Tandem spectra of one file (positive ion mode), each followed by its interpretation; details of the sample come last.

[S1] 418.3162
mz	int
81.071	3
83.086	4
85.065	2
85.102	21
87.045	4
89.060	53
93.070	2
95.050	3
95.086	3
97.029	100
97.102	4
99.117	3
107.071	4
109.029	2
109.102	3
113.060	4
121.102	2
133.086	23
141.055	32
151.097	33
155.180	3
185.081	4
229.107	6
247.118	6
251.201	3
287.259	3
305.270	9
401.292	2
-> Likely formula C22H40O6 ([M+NH4]+, ion C22H44NO6+). Estimated probability 0.86. RT = 660 s.
Peak formulas, by exact mass: 85.102: C6H13+; 87.045: C4H7O2+; 97.029: C5H5O2+; 97.102: C7H13+; 141.055: C7H9O3+; 151.097: C6H15O4+; 229.107: C11H17O5+ loss of C11H27NO; 247.118: C11H19O6+ loss of C11H25N; 305.270: C17H37O4+ loss of C5H7NO2

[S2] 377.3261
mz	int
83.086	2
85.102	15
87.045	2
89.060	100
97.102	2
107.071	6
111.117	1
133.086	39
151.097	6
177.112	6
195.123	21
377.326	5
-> Composition C21H45O5+; not identified further. Likely class: Organooxygen compounds. Estimated probability 1.00. RT = 666 s.
Peak formulas, by exact mass: 85.102: C6H13+; 107.071: C4H11O3+; 151.097: C6H15O4+; 195.123: C8H19O5+ loss of C13H26; 377.326: C21H45O5+ (precursor)

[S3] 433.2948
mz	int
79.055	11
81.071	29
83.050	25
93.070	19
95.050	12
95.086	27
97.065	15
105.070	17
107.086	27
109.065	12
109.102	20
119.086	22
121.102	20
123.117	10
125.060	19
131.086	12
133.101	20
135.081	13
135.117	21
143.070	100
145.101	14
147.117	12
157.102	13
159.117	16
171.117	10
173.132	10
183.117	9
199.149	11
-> Composition C26H41O5+; not identified further. Estimated probability 1.00. RT = 656 s.
Peak formulas, by exact mass: 79.055: C6H7+; 81.071: C6H9+; 83.050: C5H7O+; 93.070: C7H9+; 95.050: C6H7O+; 95.086: C7H11+; 97.065: C6H9O+; 105.070: C8H9+; 107.086: C8H11+; 109.065: C7H9O+; 109.102: C8H13+; 119.086: C9H11+; 123.117: C9H15+; 125.060: C7H9O2+; 131.086: C10H11+; 135.081: C9H11O+; 135.117: C10H15+; 143.070: C7H11O3+; 147.117: C11H15+; 157.102: C12H13+; 159.117: C12H15+; 171.117: C13H15+; 173.132: C13H17+; 183.117: C14H15+; 199.149: C15H19+

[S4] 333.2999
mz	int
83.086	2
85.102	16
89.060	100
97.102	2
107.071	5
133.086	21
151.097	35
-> Composition C19H41O4+; not identified further. Likely class: Organooxygen compounds. Estimated probability 1.00. RT = 666 s.
Peak formulas, by exact mass: 85.102: C6H13+; 107.071: C4H11O3+; 151.097: C6H15O4+ loss of C13H26

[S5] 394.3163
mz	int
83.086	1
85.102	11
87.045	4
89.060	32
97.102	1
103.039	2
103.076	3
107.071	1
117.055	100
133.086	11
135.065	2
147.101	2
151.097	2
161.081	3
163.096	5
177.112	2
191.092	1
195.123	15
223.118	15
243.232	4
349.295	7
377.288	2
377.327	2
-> Likely formula C20H40O6 ([M+NH4]+, ion C20H44NO6+). Likely class: Carboxylic acids and derivatives. Estimated probability 0.99. RT = 657 s.
Peak formulas, by exact mass: 85.102: C6H13+; 87.045: C4H7O2+; 89.060: C4H9O2+; 117.055: C5H9O3+; 163.096: C7H15O4+; 195.123: C8H19O5+ loss of C12H25NO; 223.118: C9H19O6+ loss of C11H25N; 243.232: C15H31O2+ loss of C5H13NO4; 349.295: C19H41O5+ loss of CH3NO
Candidates for C20H40O6 [M+NH4]+, with the chance of each: CCCCCCCCCCCOCCOCCOCCOCC(=O)OC (in silico): 0.12; not listed: 0.88

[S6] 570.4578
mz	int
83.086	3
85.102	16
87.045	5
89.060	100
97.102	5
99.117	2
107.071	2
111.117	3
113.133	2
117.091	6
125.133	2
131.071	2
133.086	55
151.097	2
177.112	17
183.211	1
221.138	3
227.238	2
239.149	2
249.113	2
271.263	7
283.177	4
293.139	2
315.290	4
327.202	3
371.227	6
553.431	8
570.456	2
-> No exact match. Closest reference: Polidocanol, CCCCCCCCCCCCOCCOCCOCCOCCOCCOCCOCCOCCOCCO ([M+NH4]+ 600.4681), shifted by -30.0106 (-CH2O). 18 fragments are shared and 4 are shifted. Likely C29H60O9, observed as [M+NH4]+. Treat the relationship as a lead only. RT = 664 s.
Peak formulas, by exact mass: 83.086: C6H11+; 85.102: C6H13+; 87.045: C4H7O2+; 89.060: C4H9O2+; 97.102: C7H13+; 99.117: C7H15+; 107.071: C4H11O3+; 111.117: C8H15+; 113.133: C8H17+; 117.091: C6H13O2+; 125.133: C9H17+; 131.071: C6H11O3+; 177.112: C8H17O4+; 183.211: C13H27+; 227.238: C15H31O+; 239.149: C10H23O6+; 327.202: C14H31O8+; 553.431: C29H61O9+ loss of NH3; 570.456: C29H64NO9+ (precursor)

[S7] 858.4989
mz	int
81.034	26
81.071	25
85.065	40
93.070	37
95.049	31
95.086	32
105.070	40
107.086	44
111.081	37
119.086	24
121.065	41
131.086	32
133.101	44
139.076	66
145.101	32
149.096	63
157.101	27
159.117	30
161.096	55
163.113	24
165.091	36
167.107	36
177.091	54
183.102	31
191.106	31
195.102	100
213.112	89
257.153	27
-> Likely formula C47H68O13 ([M+NH4]+, ion C47H72NO13+). Estimated probability 0.95. RT = 663 s.
Peak formulas, by exact mass: 81.034: C5H5O+; 81.071: C6H9+; 85.065: C5H9O+; 93.070: C7H9+; 95.049: C6H7O+; 95.086: C7H11+; 105.070: C8H9+; 107.086: C8H11+; 111.081: C7H11O+; 119.086: C9H11+; 121.065: C8H9O+; 131.086: C10H11+; 139.076: C8H11O2+; 149.096: C10H13O+; 157.101: C12H13+; 159.117: C12H15+; 161.096: C11H13O+; 163.113: C11H15O+; 165.091: C10H13O2+; 167.107: C10H15O2+; 177.091: C11H13O2+; 183.102: C10H15O3+; 191.106: C12H15O2+; 195.102: C11H15O3+

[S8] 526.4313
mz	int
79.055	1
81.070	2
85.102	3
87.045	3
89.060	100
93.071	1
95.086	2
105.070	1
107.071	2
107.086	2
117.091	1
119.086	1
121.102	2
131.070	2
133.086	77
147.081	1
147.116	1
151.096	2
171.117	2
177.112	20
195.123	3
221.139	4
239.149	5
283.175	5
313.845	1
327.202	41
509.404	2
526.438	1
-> Likely formula C27H56O8 ([M+NH4]+, ion C27H60NO8+). Estimated probability 0.99. RT = 661 s.
Peak formulas, by exact mass: 239.149: C10H23O6+; 283.175: C12H27O7+; 327.202: C14H31O8+ loss of C13H29N; 526.438: C27H60NO8+ (precursor)
Candidates for C27H56O8 [M+NH4]+, with the chance of each: CCCCCCCCCCCCCOCCOCCOCCOCCOCCOCCOCCO: 0.19; CCCCCCCCCCCC(C)OCCOCCOCCOCCOCCOCCOCCO (in silico): 0.10; not listed: 0.71

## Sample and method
Source given for the study: environmental samples
Instrument: Q Exactive
Preparation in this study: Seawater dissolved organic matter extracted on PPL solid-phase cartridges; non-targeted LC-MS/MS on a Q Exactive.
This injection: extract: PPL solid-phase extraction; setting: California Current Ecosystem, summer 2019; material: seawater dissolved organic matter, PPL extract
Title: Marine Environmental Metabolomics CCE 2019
